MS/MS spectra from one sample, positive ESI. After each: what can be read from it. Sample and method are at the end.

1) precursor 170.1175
intense (above 30% of base peak): 55.0549 [C4H7+],79.0547 [C6H7+ loss of C3H9NO2],83.0859 [C6H11+ loss of C3H5NO2],97.1015 [C7H13+ loss of C2H3NO2],107.0858 [C8H11+ loss of CH5NO2],124.1120 [C8H14N+ loss of CH2O2],125.0961 [C8H13O+ loss of CH3NO],146.9736 | moderate (5-30%): 55.0185 [C3H3O+],57.0705 [C4H9+],67.0547 [C5H7+],69.0341 [C4H5O+],69.0703 [C5H9+],70.9584,81.0704 [C6H9+ loss of C3H7NO2],83.0496 [C5H7O+ loss of C4H9NO],86.0605 [C4H8NO+ loss of C5H8O],88.9689,92.0498 [C6H6N+ loss of C3H10O2],93.0579 [C6H7N+•],93.0700 [C7H9+ loss of C2H7NO2],100.0753 [C5H10NO+ loss of C4H6O],100.1123 [C6H14N+ loss of C3H2O2],109.1014 [C8H13+ loss of CH3NO2],113.9641,135.0801 [C9H11O+ loss of H2O + NH3],142.1222 [C8H16NO+ loss of CO],152.1070 [C9H14NO+ loss of H2O],153.0910 [C9H13O2+ loss of NH3],164.9843,170.1168 [C9H16NO2+ precursor] | faint (below 5%): 72.0449 [C3H6NO+ loss of C6H10O],82.0656,100.9686,111.0811 [C7H11O+ loss of C2H5NO],111.9849
What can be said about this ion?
The ion is C9H16NO2+. (p = 1.00). Elutes at 4.7 min.

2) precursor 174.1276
intense (above 30% of base peak): 174.1276 [C12H16N+ precursor] | moderate (5-30%): 57.0341,69.0706 [C5H9+],81.0704 [C6H9+ loss of C6H7N],97.1017 [C7H13+ loss of C5H3N],118.0653 [C8H8N+ loss of C4H8],121.1016 [C9H13+ loss of C3H3N],132.0653,132.0804 [C9H10N+ loss of C3H6],139.1115,146.0601,159.1051 [C11H13N+•] | faint (below 5%): 56.9691,84.0812 [C5H10N+ loss of C7H6],88.0220,93.0704 [C7H9+ loss of C5H7N],145.0887 [C10H11N+•],146.0807,151.9382,158.0968 [C11H12N+ loss of CH4]
What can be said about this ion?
Ion C12H16N+, likely [M+H]+ of C12H15N; structure open. (p = 0.91). Elutes at 4.7 min.
Chance of each structure for C12H15N [M+H]+: 2,2,4-Trimethyl-1,2-dihydroquinoline, CC1=CC(C)(C)Nc2ccccc21 (17%); 3-ethyl-2,3-dihydro-1H-1-benzazepine, CCC1C=Cc2ccccc2NC1 (6%); none of these (77%)

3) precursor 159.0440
intense (above 30% of base peak): 103.0545 [C8H7+ loss of C2O2],131.0491 [C9H7O+ loss of CO],159.0438 [C10H7O2+ precursor] | moderate (5-30%): 55.9350,128.9507,135.9453,146.9611,153.9557 | faint (below 5%): 57.0705,72.0447,72.9376,88.9686,89.9403,90.9480,105.0335,105.9348,106.9793,107.9505,113.9642,117.0701,125.9607,131.0856
Best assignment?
The ion is C10H7O2+. (p = 1.00). Elutes at 4.5 min.
Chance of each structure for C10H6O2 [M+H]+: 1,2-Naphthoquinone, O=C1C=Cc2ccccc2C1=O (21%); 1,4-Naphthoquinone, O=C1C=CC(=O)c2ccccc21 (7%); 3-methylideneindene-1,2-dione, C=C1C(=O)C(=O)c2ccccc21 (5%); none of these (67%)

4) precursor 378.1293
intense (above 30% of base peak): 188.0705 [C11H10NO2+] | moderate (5-30%): 84.0448 [C4H6NO+],130.0502 [C5H8NO3+],132.0806 [C9H10N+],144.0807 [C10H10N+],146.0600 [C9H8NO+],159.0921 [C10H11N2+],176.0704 [C10H10NO2+],205.0957,224.2187,225.1022 [C14H13N2O+],232.0593 | faint (below 5%): 51.9328,70.0658 [C4H8N+],74.8994,113.8745,118.0652 [C8H8N+],170.0594,190.0508,208.8609,239.1058,249.0614
What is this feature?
Ion C17H20N3O7+, likely [M+H]+ of C17H19N3O7; structure open. (p = 0.97). Elutes at 4.5 min.

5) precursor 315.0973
intense (above 30% of base peak): 225.1021 [C14H13N2O+ loss of C2H2O4],269.0921 [C15H13N2O3+ loss of CH2O2] | moderate (5-30%): 187.1116 [C13H15O+],197.1073 [C13H13N2+],223.0869 [C14H11N2O+ loss of C2H4O4] | faint (below 5%): 105.9820,180.0818,194.0035,224.2751,230.1249
Identity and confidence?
Ion C16H15N2O5+, likely [M+H]+ of C16H14N2O5; structure open. (p = 0.98). Elutes at 5.0 min.
Chance of each structure for C16H14N2O5 [M+H]+: O=C(O)C1Cc2c([nH]c3ccccc23)C2(C(=O)O)CCC(=O)N12 (13%); O=C(O)c1cccc(C(=O)NC(Cc2ccccc2)C(=O)O)n1 (4%); O=C(NC(Cc1ccccc1)C(=O)O)c1ccc(C(=O)O)nc1 (in silico) (3%); none of these (80%)

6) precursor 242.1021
intense (above 30% of base peak): 84.0448 [C4H6NO+],86.0969 [C5H12N+],130.0499 [C5H8NO3+],196.0967 [C10H14NO3+ loss of CH2O2] | moderate (5-30%): 67.0548 [C5H7+],69.0704 [C5H9+],112.0395 [C5H6NO2+],113.0600 [C6H9O2+],114.0554 [C5H8NO2+],128.0343 [C5H6NO3+],140.0342 [C6H6NO3+],150.0912 [C9H12NO+ loss of C2H4O4],156.0655 [C7H10NO3+ loss of C4H6O2],158.0445 [C6H8NO4+ loss of C5H8O],168.1019 [C9H14NO2+ loss of C2H2O3],178.0866 [C10H12NO2+ loss of CH2O2 + H2O],214.1073 [C10H16NO4+ loss of CO],242.1019 [C11H16NO5+ precursor] | faint (below 5%): 68.0501 [C4H6N+],82.0291,95.0495 [C6H7O+],100.0396,122.0962,186.0389,196.1177
What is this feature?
The ion is C11H16NO5+. Likely class: Carboxylic acids and derivatives. (p = 1.00). Elutes at 4.4 min.

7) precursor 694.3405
intense (above 30% of base peak): 70.0657 [C4H8N+],183.1492 [C10H19N2O+],240.0979 [C10H14N3O4+] | moderate (5-30%): 84.0448 [C4H6NO+],86.0968 [C5H12N+],102.0551 [C4H8NO2+],116.0706 [C5H10NO2+],129.0660 [C5H9N2O2+],150.8497,195.0749,196.9441,209.0928 [C10H13N2O3+],211.1439 [C11H19N2O2+],212.1024 [C9H14N3O3+],227.1034,369.1392,466.1917 [C17H30N4O11+•] | faint (below 5%): 55.0511
What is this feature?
Ion C31H48N7O11+, likely [M+H]+ of C31H47N7O11; structure open. (p = 0.96). Elutes at 4.8 min.
Chance of each structure for C31H47N7O11 [M+H]+: CCC(C)C(NC(=O)C1CCCN1C(=O)C(CCC(=O)O)NC(=O)C(CCC(N)=O)NC(=O)C1CCC(=O)N1)C(=O)N1CCCC1C(=O)O (in silico) (9%); CC(C)CC(NC(=O)C1CCCN1C(=O)C(CCC(=O)O)NC(=O)C(CCC(N)=O)NC(=O)C1CCC(=O)N1)C(=O)N1CCCC1C(=O)O (in silico) (3%); none of these (88%)

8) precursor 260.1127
intense (above 30% of base peak): 86.0969 [C5H12N+] | moderate (5-30%): 73.0291 [C3H5O2+],101.0237 [C4H5O3+],132.1021 [C6H14NO2+],214.1067 [C10H16NO4+ loss of CH2O2] | faint (below 5%): 55.0185,69.0700,100.0396 [C4H6NO2+],104.0869,150.0155,168.1011
Which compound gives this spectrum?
Ion C11H18NO6+, likely [M+H]+ of C11H17NO6; structure open. Likely class: Carboxylic acids and derivatives. (p = 0.99). Elutes at 4.6 min.

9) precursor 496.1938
intense (above 30% of base peak): 188.0705 [C11H10NO2+],208.0604 [C10H10NO4+] | moderate (5-30%): 81.0340 [C5H5O+],84.0448 [C4H6NO+],86.0609 [C4H8NO+],97.0287 [C5H5O2+],130.0499 [C5H8NO3+],130.0655 [C9H8N+],134.0596 [C8H8NO+],134.9965,144.0800 [C10H10N+],146.0598 [C9H8NO+],159.0917 [C10H11N2+],162.0553 [C9H8NO2+],164.0710 [C9H10NO2+],176.0700 [C10H10NO2+],192.0656 [C10H10NO3+],194.0808 [C10H12NO3+],205.0968 [C11H13N2O2+],221.0587 [C13H7N3O+•],225.1020 [C14H13N2O+],226.0705 [C10H12NO5+],238.0702 [C11H12NO5+],256.0824 [C11H14NO6+],277.2431,303.3249,412.1473 [C18H24N2O9+•]
Best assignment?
Ion C22H30N3O10+, likely [M+H]+ of C22H29N3O10; structure open. Likely class: Carboxylic acids and derivatives. (p = 0.98). Elutes at 4.2 min.
Chance of each structure for C22H29N3O10 [M+H]+: O=C(CCC(NCC(=O)C(O)C(O)C(O)CO)C(=O)O)NC(Cc1c[nH]c2ccccc12)C(=O)O (in silico) (9%); O=C(CCC(NCC1(O)OC(CO)C(O)C1O)C(=O)O)NC(Cc1c[nH]c2ccccc12)C(=O)O (in silico) (4%); none of these (87%)

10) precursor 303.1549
intense (above 30% of base peak): 86.0969 [C5H12N+],130.0499 [C5H8NO3+] | moderate (5-30%): 84.0449 [C4H6NO+],86.0604 [C4H8NO+],132.1018 [C6H14NO2+],142.0499 [C6H8NO3+],152.1070 [C9H14NO+],172.0604 [C7H10NO4+],198.1124 [C10H16NO3+] | faint (below 5%): 56.0505,98.0600,114.0552,126.0545,170.1173,197.1279,239.1410,243.1337,244.1180,257.1474,261.1448
Annotation?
Ion C13H23N2O6+, likely [M+H]+ of C13H22N2O6; structure open. (p = 1.00). Elutes at 4.4 min.
Chance of each structure for C13H22N2O6 [M+H]+: CC(=O)NC(CCC(=O)NC(CC(C)C)C(=O)O)C(=O)O (in silico) (19%); none of these (81%)

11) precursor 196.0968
intense (above 30% of base peak): 122.0963 [C8H12N+ loss of C2H2O3],142.9815,150.0913 [C9H12NO+ loss of CH2O2],154.9816,196.0967 [C10H14NO3+ precursor] | moderate (5-30%): 55.0547 [C4H7+],68.0504 [C4H6N+],80.9454,84.0448 [C4H6NO+],95.0489 [C6H7O+],100.0389 [C4H6NO2+ loss of C6H8O],107.0859 [C8H11+ loss of C2H3NO3],114.0550 [C5H8NO2+ loss of C5H6O],116.9663,139.9823,168.1018 [C9H14NO2+ loss of CO],172.9925,178.0865 [C10H12NO2+ loss of H2O]
What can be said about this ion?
The ion is C10H14NO3+. Likely class: Carboxylic acids and derivatives. (p = 1.00). Elutes at 4.4 min.

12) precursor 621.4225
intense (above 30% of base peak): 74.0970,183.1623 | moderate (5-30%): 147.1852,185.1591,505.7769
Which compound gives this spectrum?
Unknown. Elutes at 4.4 min.

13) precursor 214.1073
intense (above 30% of base peak): 69.0703 [C5H9+],86.0968 [C5H12N+],100.0396 [C4H6NO2+] | moderate (5-30%): 55.0182 [C3H3O+],68.0502 [C4H6N+],101.0237 [C4H5O3+],128.0345 [C5H6NO3+ loss of C5H10O],140.0340 [C6H6NO3+ loss of C4H10O],146.0455 [C5H8NO4+ loss of C5H8],158.0445 [C6H8NO4+ loss of C4H8],160.9467,168.1022 [C9H14NO2+ loss of CH2O2],196.0964 [C10H14NO3+ loss of H2O],214.1076 [C10H16NO4+ precursor]
What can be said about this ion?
The ion is C10H16NO4+. Likely class: Carboxylic acids and derivatives. (p = 1.00). Elutes at 4.4 min.

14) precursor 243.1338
intense (above 30% of base peak): 84.0449 [C4H6NO+],86.0969 [C5H12N+],132.1018 [C6H14NO2+] | moderate (5-30%): 197.1290 [C10H17N2O2+ loss of CH2O2] | faint (below 5%): 89.8894,90.0388,159.0411 [C5H7N2O4+ loss of C6H12],194.7956,197.8194
Annotation?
The ion is C11H19N2O4+. (p = 1.00). Elutes at 4.3 min.

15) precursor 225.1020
intense (above 30% of base peak): 225.1021 [C14H13N2O+ precursor] | moderate (5-30%): 130.0654 [C9H8N+ loss of C5H5NO],158.0600 [C10H8NO+ loss of C4H5N],169.0761 [C11H9N2+ loss of C3H4O],180.0806 [C13H10N+ loss of CH3NO],197.1071 [C13H13N2+ loss of CO],208.0758 [C14H10NO+ loss of NH3],223.0865 | faint (below 5%): 56.9654,70.0292,80.0498 [C5H6N+],86.9626,132.0441 [C8H6NO+ loss of C6H7N],142.0652,144.0813 [C10H10N+ loss of C4H3NO],154.0653 [C11H8N+ loss of C3H5NO],156.0804 [C11H10N+ loss of C3H3NO],167.0724,168.0806 [C12H10N+ loss of C2H3NO],170.0835 [C11H10N2+•],170.0972 [C12H12N+ loss of C2HNO],181.0756 [C12H9N2+ loss of C2H4O],182.0602 [C12H8NO+ loss of C2H5N],182.0821,182.0994,183.0919 [C12H11N2+ loss of C2H2O],183.8895,195.0904,196.0990,198.0912 [C13H12NO+ loss of HCN],207.0916 [C14H11N2+ loss of H2O],221.9973
Annotation?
The ion is C14H13N2O+. (p = 1.00). Elutes at 4.2 min.

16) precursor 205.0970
intense (above 30% of base peak): 146.0600 [C9H8NO+ loss of C2H5NO],188.0705 [C11H10NO2+ loss of NH3] | moderate (5-30%): 118.0653 [C8H8N+ loss of C3H5NO2],132.0808 [C9H10N+ loss of C2H3NO2],144.0808 [C10H10N+ loss of CH3NO2],159.0916 [C10H11N2+ loss of CH2O2],170.0600 [C11H8NO+ loss of H2O + NH3] | faint (below 5%): 74.0242 [C2H4NO2+],130.0649 [C9H8N+ loss of C2H5NO2],142.0651 [C10H8N+ loss of CH5NO2],143.0730,160.0757 [C10H10NO+ loss of CH3NO]
Which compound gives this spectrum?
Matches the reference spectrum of Tryptophan. Formula C11H12N2O2, ion [M+H]+, structure NC(Cc1c[nH]c2ccccc12)C(=O)O. Ambiguous: O=C(O)CNCc1c[nH]c2ccccc12 fits too. Elutes at 4.2 min.

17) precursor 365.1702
intense (above 30% of base peak): 120.0812 [C8H10N+],154.0861 [C8H12NO2+] | moderate (5-30%): 70.0657 [C4H8N+],84.0448 [C4H6NO+],110.8902,126.0913 [C7H12NO+],130.0499 [C5H8NO3+],166.0860 [C9H12NO2+],186.0909 [C12H12NO+],200.0916 [C9H14NO4+],232.0974 [C13H14NO3+],278.1018 [C14H16NO5+ loss of C4H9NO],303.3372 | faint (below 5%): 131.0489 [C9H7O+],162.9909,170.0313,221.2669
What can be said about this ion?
Ion C18H25N2O6+, likely [M+H]+ of C18H24N2O6; structure open. (p = 0.99). Elutes at 4.2 min.
Chance of each structure for C18H24N2O6 [M+H]+: CC(C)C(=O)NC(CCC(=O)NC(Cc1ccccc1)C(=O)O)C(=O)O (in silico) (16%); CCCC(=O)NC(CCC(=O)NC(Cc1ccccc1)C(=O)O)C(=O)O (in silico) (6%); none of these (78%)

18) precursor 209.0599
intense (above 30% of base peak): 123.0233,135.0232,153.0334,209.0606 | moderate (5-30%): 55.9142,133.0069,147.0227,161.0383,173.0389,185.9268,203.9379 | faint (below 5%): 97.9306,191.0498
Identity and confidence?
The ion is best explained as C14H9O2+. Elutes at 4.5 min.

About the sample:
Organism: Synechococcus elongatus
Mass spectrometer: Q Exactive HF
Study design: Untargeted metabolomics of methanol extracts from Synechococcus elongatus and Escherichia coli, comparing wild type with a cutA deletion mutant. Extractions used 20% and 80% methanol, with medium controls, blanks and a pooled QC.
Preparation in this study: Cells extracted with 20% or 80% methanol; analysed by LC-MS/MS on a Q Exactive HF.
Sample metadata: strain: PCC 7942; extract: 20% methanol; genotype: cutA knockout
Title: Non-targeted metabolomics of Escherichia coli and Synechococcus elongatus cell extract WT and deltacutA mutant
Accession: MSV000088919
